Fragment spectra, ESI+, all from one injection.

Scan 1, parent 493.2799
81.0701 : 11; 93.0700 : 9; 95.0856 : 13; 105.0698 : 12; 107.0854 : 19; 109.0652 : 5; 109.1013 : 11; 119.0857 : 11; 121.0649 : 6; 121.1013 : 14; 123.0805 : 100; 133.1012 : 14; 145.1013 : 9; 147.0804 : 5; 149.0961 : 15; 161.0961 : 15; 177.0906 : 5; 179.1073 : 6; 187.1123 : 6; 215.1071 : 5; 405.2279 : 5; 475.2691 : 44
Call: The ion is C27H41O8+. (p = 1.00). Retention time: 10.7 min.
Peak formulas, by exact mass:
  475.2691 C27H39O7+ (loss of H2O)
  405.2279 C23H33O6+ (loss of C4H8O2)
  215.1071 C14H15O2+
  187.1123 C13H15O+
  179.1073 C11H15O2+
  177.0906 C11H13O2+
  161.0961 C11H13O+
  149.0961 C10H13O+
  147.0804 C10H11O+
  145.1013 C11H13+
  133.1012 C10H13+
  123.0805 C8H11O+
  121.1013 C9H13+
  121.0649 C8H9O+
  119.0857 C9H11+
  109.1013 C8H13+
  109.0652 C7H9O+
  107.0854 C8H11+
  105.0698 C8H9+
  95.0856 C7H11+
  93.0700 C7H9+
  81.0701 C6H9+

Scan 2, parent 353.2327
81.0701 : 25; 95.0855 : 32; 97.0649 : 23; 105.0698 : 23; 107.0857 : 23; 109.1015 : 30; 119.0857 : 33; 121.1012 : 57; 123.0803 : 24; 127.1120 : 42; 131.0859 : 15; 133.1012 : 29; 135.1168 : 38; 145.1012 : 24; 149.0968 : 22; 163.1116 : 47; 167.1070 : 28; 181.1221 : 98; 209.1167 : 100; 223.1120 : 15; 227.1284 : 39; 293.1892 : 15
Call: Tentative composition C20H33O5+. (p = 0.72). Retention time: 10.5 min.
Peak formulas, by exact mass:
  227.1284 C12H19O4+
  209.1167 C12H17O3+
  181.1221 C11H17O2+
  167.1070 C10H15O2+
  163.1116 C11H15O+
  149.0968 C10H13O+
  145.1012 C11H13+
  135.1168 C10H15+
  133.1012 C10H13+
  131.0859 C10H11+
  127.1120 C8H15O+
  123.0803 C8H11O+
  121.1012 C9H13+
  119.0857 C9H11+
  109.1015 C8H13+
  107.0857 C8H11+
  105.0698 C8H9+
  97.0649 C6H9O+
  95.0855 C7H11+
  81.0701 C6H9+

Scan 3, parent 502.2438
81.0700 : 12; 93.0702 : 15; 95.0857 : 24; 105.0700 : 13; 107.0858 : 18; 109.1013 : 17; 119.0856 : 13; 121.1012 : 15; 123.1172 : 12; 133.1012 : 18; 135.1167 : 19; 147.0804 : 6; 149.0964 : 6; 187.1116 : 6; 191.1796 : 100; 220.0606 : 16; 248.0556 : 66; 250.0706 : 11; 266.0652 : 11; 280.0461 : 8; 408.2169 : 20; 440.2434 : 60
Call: The ion is C27H36NO8+. (p = 0.97). Retention time: 10.3 min.
Peak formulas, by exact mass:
  440.2434 C26H34NO5+ (loss of CH2O3)
  408.2169 C25H30NO4+ (loss of C2H6O4)
  280.0461 C12H10NO7+
  266.0652 C12H12NO6+
  250.0706 C12H12NO5+
  248.0556 C12H10NO5+
  220.0606 C11H10NO4+
  191.1796 C14H23+
  187.1116 C13H15O+
  149.0964 C10H13O+
  147.0804 C10H11O+
  135.1167 C10H15+
  133.1012 C10H13+
  123.1172 C9H15+
  121.1012 C9H13+
  119.0856 C9H11+
  109.1013 C8H13+
  107.0858 C8H11+
  105.0700 C8H9+
  95.0857 C7H11+
  93.0702 C7H9+
  81.0700 C6H9+

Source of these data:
Source given for the study: environmental samples
MS platform: Q Exactive
This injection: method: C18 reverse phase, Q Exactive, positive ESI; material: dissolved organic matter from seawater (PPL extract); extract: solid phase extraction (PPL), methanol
Dataset: Lab ETNP 2017 and 2018
Tags: DOM, marine metabolomes
